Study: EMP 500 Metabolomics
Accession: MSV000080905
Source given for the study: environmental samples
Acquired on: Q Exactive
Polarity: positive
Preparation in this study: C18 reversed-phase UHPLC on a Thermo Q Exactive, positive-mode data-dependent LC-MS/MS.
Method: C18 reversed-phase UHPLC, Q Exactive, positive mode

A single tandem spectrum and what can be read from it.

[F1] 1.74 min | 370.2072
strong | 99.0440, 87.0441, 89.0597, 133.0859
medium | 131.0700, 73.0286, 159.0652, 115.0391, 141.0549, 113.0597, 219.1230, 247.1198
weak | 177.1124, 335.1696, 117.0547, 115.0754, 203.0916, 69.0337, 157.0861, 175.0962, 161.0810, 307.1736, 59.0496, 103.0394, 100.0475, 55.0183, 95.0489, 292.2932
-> Ion C15H32NO9+, likely [M+NH4]+ of C15H28O9; structure open. (p = 0.99).
Peak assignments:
73.0286 = C3H5O2+
87.0441 = C4H7O2+
89.0597 = C4H9O2+
99.0440 = C5H7O2+
113.0597 = C6H9O2+
115.0391 = C5H7O3+
117.0547 = C5H9O3+
131.0700 = C6H11O3+
141.0549 = C7H9O3+
159.0652 = C7H11O4+
177.1124 = C8H17O4+
219.1230 = C10H19O5+
335.1696 = C15H27O8+ (H2O + NH3 lost)
